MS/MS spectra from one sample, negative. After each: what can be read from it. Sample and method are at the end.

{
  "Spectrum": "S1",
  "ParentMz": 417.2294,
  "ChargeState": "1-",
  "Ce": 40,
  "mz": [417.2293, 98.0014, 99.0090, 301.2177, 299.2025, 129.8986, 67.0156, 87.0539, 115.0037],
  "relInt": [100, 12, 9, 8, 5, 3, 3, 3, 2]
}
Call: Best ion formula, uncertain: C24H33O6-. Eluted at 759 s.
Chance of each structure for C24H34O6 [M-H]-: C=C1CCC2C(C)(COC(=O)CCC(=O)O)CCCC2(C)C1CCC1=CC(=O)OC1, p=0.15 | Abiesadine l, CC(C)(O)c1ccc2c(c1)C(O)CC1C(C)(COC(=O)CCC(=O)O)CCCC21C, p=0.05 | CC1=CCC2C(C)(C)CC(OC(=O)CCC(=O)O)CC2(C)C1CCC1=CC(=O)OC1, p=0.04 | not listed, p=0.76
Peaks: 98.0014: C4H2O3-• | 99.0090: C4H3O3- | 115.0037: C4H3O4- | 299.2025: C20H27O2- | 301.2177: C20H29O2- | 417.2293: precursor

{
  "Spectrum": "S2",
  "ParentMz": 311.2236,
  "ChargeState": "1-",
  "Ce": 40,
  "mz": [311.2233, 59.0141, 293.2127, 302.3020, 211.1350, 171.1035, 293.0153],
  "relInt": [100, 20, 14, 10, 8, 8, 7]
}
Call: Ion formula C18H31O4-; adduct and structure open. Eluted at 760 s.
Peaks: 59.0141: C2H3O2- | 171.1035: C9H15O3- | 211.1350: C12H19O3- | 293.2127: C18H29O3- | 311.2233: precursor

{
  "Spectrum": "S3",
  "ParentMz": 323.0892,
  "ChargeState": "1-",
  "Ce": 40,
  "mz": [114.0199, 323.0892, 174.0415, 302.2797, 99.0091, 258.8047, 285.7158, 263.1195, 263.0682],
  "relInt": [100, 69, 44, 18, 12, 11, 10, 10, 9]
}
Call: C14H15N2O7- fits the precursor and fragments; [M-H]- of C14H16N2O7. Structure not assigned. Eluted at 439 s.
Peaks: 99.0091: C4H3O3- | 114.0199: C4H4NO3- | 174.0415: C6H8NO5- | 263.0682: C12H11N2O5- | 323.0892: precursor

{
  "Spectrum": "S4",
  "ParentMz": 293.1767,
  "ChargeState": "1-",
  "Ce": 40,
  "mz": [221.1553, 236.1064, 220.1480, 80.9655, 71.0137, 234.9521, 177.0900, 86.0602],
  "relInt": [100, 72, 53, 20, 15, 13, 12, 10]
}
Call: Ion C17H25O4-, likely [M-H]- of C17H26O4; structure open. Eluted at 712 s.
Chance of each structure for C17H26O4 [M-H]-: CC(C)(C)C1=CC(O)(CCC(=O)O)C=C(C(C)(C)C)C1=O, p=0.36 | CCOC(=O)C1=CC(O)(C(C)(C)C)C(=O)C(C(C)(C)C)=C1, p=0.04 | (3,5-ditert-butyl-4-hydroxyphenyl) 3-hydroxypropanoate, CC(C)(C)c1cc(OC(=O)CCO)cc(C(C)(C)C)c1O, p=0.04 | not listed, p=0.56
Peaks: 71.0137: C3H3O2- | 220.1480: C14H20O2-• | 221.1553: C14H21O2- | 236.1064: C13H16O4-•

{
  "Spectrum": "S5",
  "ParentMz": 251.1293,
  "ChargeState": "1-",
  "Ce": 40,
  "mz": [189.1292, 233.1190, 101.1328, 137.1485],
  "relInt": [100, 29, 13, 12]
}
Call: Ion C14H19O4-, likely [M-H]- of C14H20O4; structure open. Eluted at 691 s.
Peaks: 189.1292: C13H17O- | 233.1190: C14H17O3-

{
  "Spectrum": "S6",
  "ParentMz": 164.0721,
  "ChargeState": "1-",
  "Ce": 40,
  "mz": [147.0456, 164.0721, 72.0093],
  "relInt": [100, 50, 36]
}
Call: Ion formula C9H10NO2-; adduct and structure open. Likely class: Carboxylic acids and derivatives. Eluted at 284 s.
Peaks: 72.0093: C2H2NO2- | 147.0456: C9H7O2- | 164.0721: precursor

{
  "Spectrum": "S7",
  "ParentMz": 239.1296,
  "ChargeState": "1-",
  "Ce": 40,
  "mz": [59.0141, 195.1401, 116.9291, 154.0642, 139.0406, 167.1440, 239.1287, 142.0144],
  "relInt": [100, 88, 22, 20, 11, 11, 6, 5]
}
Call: Ion formula C13H19O4-; adduct and structure open. Eluted at 715 s.
Peaks: 59.0141: C2H3O2- | 139.0406: C7H7O3- | 154.0642: C8H10O3-• | 167.1440: C11H19O- | 195.1401: C12H19O2- | 239.1287: precursor

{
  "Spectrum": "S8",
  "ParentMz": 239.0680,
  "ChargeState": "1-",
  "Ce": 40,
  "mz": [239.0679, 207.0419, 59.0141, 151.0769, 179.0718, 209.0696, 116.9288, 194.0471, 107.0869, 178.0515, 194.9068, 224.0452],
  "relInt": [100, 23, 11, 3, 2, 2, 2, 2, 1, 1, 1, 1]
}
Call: Ion formula C10H11N2O5-; adduct and structure open. Likely class: Phenols. Eluted at 700 s.
Peaks: 59.0141: C2H3O2- | 107.0869: C8H11- | 151.0769: C9H11O2- | 178.0515: C9H8NO3- | 194.0471: C9H8NO4- | 207.0419: C9H7N2O4- | 239.0679: precursor

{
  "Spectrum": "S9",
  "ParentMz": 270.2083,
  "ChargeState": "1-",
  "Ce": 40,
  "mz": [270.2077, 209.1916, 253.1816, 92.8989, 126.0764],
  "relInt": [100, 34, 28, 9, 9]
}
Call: Ion formula C15H28NO3-; adduct and structure open. Eluted at 721 s.
Peaks: 209.1916: C14H25O- | 253.1816: C15H25O3- | 270.2077: precursor

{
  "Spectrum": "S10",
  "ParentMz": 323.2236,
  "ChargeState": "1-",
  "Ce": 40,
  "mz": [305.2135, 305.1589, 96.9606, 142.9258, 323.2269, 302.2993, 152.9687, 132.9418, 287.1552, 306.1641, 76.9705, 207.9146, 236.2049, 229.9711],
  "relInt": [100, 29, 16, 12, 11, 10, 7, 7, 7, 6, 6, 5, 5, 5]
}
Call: Ion formula C19H31O4-; adduct and structure open. Eluted at 753 s.
Peaks: 305.2135: C19H29O3- | 323.2269: precursor

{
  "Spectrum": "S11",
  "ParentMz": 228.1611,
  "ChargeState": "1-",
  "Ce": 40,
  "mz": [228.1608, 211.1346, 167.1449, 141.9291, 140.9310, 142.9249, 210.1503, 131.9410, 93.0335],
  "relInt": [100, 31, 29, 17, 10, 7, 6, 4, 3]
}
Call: Ion C12H22NO3-, likely [M-H]- of C12H23NO3; structure open. Eluted at 605 s.
Chance of each structure for C12H23NO3 [M-H]-: 12-amino-12-oxododecanoic acid, NC(=O)CCCCCCCCCCC(=O)O (in silico), p=0.20 | not listed, p=0.80
Peaks: 167.1449: C11H19O- | 210.1503: C12H20NO2- | 211.1346: C12H19O3- | 228.1608: precursor

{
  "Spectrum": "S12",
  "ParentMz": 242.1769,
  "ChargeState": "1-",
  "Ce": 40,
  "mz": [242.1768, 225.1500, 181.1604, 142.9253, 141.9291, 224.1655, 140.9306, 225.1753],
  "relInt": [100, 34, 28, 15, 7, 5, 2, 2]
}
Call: Ion C13H24NO3-, likely [M-H]- of C13H25NO3; structure open. Likely class: Fatty Acyls. Eluted at 650 s.
Chance of each structure for C13H25NO3 [M-H]-: 13-amino-13-oxotridecanoic acid, NC(=O)CCCCCCCCCCCC(=O)O (in silico), p=0.17 | not listed, p=0.83
Peaks: 181.1604: C12H21O- | 224.1655: C13H22NO2- | 225.1500: C13H21O3- | 242.1768: precursor

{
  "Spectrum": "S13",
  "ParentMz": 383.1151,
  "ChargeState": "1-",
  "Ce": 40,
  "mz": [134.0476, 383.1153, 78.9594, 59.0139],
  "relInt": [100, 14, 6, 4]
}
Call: [M-H]- of C14H20N6O5S: S-adenosylhomocysteine, Nc1ncnc2c1ncn2C1OC(CSCCC(N)C(=O)O)C(O)C1O. Likely class: 5'-deoxyribonucleosides. Eluted at 311 s.
Chance of each structure for C14H20N6O5S [M-H]-: S-adenosylhomocysteine, Nc1ncnc2c1ncn2C1OC(CSCCC(N)C(=O)O)C(O)C1O, p=0.93 | not listed, p=0.07
Peaks: 59.0139: C2H3O2- acetate or sugar cross-ring ion | 134.0476: C5H4N5- deprotonated adenine | 383.1153: precursor

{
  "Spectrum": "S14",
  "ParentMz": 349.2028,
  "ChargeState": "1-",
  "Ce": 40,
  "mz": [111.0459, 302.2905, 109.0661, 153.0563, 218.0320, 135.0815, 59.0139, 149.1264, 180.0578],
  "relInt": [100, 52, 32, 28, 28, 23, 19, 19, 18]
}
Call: Ion C20H29O5-, likely [M-H]- of C20H30O5; structure open. Eluted at 762 s.
Peaks: 59.0139: C2H3O2- | 109.0661: C7H9O- | 111.0459: C6H7O2- | 135.0815: C9H11O- | 153.0563: C8H9O3- | 180.0578: C13H8O-•

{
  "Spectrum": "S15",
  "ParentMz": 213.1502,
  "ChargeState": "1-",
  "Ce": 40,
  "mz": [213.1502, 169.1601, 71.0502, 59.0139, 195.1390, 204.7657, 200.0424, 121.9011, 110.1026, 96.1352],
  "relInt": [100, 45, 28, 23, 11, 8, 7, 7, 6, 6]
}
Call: Ion C12H21O3-, likely [M-H]- of C12H22O3; structure open. Eluted at 743 s.
Peaks: 59.0139: C2H3O2- | 71.0502: C4H7O- | 169.1601: C11H21O- | 195.1390: C12H19O2- | 213.1502: precursor

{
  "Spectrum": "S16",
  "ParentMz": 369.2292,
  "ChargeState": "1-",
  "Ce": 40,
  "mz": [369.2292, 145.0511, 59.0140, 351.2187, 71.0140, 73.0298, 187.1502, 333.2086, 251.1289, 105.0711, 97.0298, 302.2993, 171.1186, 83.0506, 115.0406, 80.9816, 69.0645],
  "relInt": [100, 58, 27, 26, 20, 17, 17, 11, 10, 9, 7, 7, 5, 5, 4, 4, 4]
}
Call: Ion C20H33O6-, likely [M-H]- of C20H34O6; structure open. Likely class: Fatty Acyls. Eluted at 660 s.
Peaks: 59.0140: C2H3O2- | 71.0140: C3H3O2- | 73.0298: C3H5O2- | 83.0506: C5H7O- | 97.0298: C5H5O2- | 105.0711: C8H9- | 115.0406: C5H7O3- | 145.0511: C6H9O4- | 171.1186: C13H15- | 187.1502: C14H19- | 251.1289: C14H19O4- | 333.2086: C20H29O4- | 351.2187: C20H31O5- | 369.2292: precursor

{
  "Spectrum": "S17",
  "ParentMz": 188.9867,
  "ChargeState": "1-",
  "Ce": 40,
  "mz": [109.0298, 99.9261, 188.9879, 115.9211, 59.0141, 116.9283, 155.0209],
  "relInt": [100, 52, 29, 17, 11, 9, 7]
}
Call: Ion C6H5O5S-, likely [M-H]- of C6H6O5S; structure open. Eluted at 315 s.
Chance of each structure for C6H6O5S [M-H]-: Pyrocatechol sulfate, O=S(=O)(O)Oc1ccccc1O, p=0.13 | Quinol sulfate, O=S(=O)(O)Oc1ccc(O)cc1, p=0.04 | resorcinol sulfate, O=S(=O)(O)Oc1cccc(O)c1, p=0.03 | not listed, p=0.80
Peaks: 59.0141: C2H3O2- | 109.0298: C6H5O2- | 188.9879: precursor

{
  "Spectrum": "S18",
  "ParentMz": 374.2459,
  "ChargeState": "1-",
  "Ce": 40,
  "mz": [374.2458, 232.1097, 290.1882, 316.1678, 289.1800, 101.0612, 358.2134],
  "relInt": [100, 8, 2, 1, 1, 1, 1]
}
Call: Ion formula C21H32N3O3-; adduct and structure open. Likely class: Benzene and substituted derivatives. Eluted at 718 s.
Peaks: 101.0612: C5H9O2- | 232.1097: C12H14N3O2- | 289.1800: C16H23N3O2-• | 290.1882: C16H24N3O2- | 316.1678: C17H22N3O3- | 374.2458: precursor

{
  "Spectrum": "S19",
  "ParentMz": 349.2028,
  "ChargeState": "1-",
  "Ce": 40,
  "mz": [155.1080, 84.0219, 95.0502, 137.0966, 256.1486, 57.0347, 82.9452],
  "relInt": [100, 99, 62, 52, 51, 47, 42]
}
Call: Ion formula C20H29O5-; adduct and structure open. Eluted at 719 s.
Chance of each structure for C20H30O5 [M-H]-: Epoxylathyrol, CC1=CC2C(CCC3(CO3)C(O)C3C(O)C(C)CC3(O)C1=O)C2(C)C, p=0.09 | CCC1OC(=O)C(C)C(=O)C(=O)CC(C)=CC(C)C(O)C(C)=CC1C (in silico), p=0.03 | 11-Deoxydiaporthein A, C=CC1(C)C=C2C(O)C3(O)OCC4(CCCC(C)(C)C34O)C2(O)CC1, p=0.03 | not listed, p=0.85
Peaks: 57.0347: C3H5O- | 95.0502: C6H7O- | 137.0966: C9H13O- | 155.1080: C9H15O2- | 256.1486: C17H20O2-•

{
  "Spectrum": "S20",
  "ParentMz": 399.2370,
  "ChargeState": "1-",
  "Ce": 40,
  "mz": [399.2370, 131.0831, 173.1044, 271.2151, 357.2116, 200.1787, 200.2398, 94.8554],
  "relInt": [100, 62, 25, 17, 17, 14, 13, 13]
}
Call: Ion C17H31N6O5-, likely [M-H]- of C17H32N6O5; structure open. Eluted at 418 s.
Peaks: 131.0831: C5H11N2O2- | 173.1044: C6H13N4O2- | 271.2151: C13H27N4O2- | 399.2370: precursor

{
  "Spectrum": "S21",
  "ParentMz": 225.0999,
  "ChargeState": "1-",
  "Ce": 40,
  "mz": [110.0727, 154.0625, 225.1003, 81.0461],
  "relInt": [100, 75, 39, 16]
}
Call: Ion C9H13N4O3-, likely [M-H]- of C9H14N4O3; structure open. Eluted at 104 s.
Chance of each structure for C9H14N4O3 [M-H]-: Carnosine, NCCC(=O)NC(Cc1cnc[nH]1)C(=O)O, p=0.14 | Alanylhistidine, CC(N)C(=O)NC(Cc1cnc[nH]1)C(=O)O, p=0.08 | not listed, p=0.78
Peaks: 81.0461: C4H5N2- | 110.0727: C5H8N3- | 154.0625: C6H8N3O2- | 225.1003: precursor

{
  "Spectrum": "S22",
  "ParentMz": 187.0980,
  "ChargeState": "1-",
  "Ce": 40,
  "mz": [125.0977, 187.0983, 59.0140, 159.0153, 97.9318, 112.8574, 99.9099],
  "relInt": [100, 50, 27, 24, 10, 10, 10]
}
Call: Ion formula C9H15O4-; adduct and structure open. Eluted at 244 s.
Peaks: 59.0140: C2H3O2- | 125.0977: C8H13O- | 187.0983: precursor

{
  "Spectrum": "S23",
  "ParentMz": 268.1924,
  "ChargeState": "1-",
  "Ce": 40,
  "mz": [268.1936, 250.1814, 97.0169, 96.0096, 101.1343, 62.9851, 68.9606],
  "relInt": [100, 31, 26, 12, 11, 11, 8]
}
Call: Ion formula C15H26NO3-; adduct and structure open. Eluted at 762 s.
Peaks: 96.0096: C4H2NO2- | 97.0169: C4H3NO2-• | 101.1343: C7H17- | 250.1814: C15H24NO2- | 268.1936: precursor

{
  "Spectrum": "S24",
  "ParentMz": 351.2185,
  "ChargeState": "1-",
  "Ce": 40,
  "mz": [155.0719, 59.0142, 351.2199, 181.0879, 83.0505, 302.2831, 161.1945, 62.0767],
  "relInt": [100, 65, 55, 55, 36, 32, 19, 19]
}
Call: Ion formula C20H31O5-; adduct and structure open. Eluted at 753 s.
Peaks: 59.0142: C2H3O2- | 83.0505: C5H7O- | 155.0719: C8H11O3- | 181.0879: C10H13O3- | 351.2199: precursor

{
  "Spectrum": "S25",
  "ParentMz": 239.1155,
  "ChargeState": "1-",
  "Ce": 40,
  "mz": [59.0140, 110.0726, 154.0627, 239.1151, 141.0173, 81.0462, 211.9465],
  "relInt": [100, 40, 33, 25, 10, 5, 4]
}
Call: Ion C10H15N4O3-, likely [M-H]- of C10H16N4O3; structure open. Eluted at 92 s.
Chance of each structure for C10H16N4O3 [M-H]-: Homocarnosine, NCCCC(=O)NC(Cc1cnc[nH]1)C(=O)O, p=0.24 | 2-(2-aminobutanoylamino)-3-(1H-imidazol-5-yl)propanoic acid, CCC(N)C(=O)NC(Cc1cnc[nH]1)C(=O)O, p=0.03 | not listed, p=0.73
Peaks: 59.0140: C2H3O2- | 81.0462: C4H5N2- | 110.0726: C5H8N3- | 154.0627: C6H8N3O2- | 239.1151: precursor

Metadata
Mass spectrometer: Thermo Q Exactive HF hybrid Orbitrap
Study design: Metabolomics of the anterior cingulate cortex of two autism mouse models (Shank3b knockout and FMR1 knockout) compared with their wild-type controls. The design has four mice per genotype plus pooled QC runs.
Sample: run type: pooled QC; chromatography: Reversed phase; Thermo Hypersil GOLD aQ (100 x 2.1mm,1.9um); material: Brain cortex
Dataset: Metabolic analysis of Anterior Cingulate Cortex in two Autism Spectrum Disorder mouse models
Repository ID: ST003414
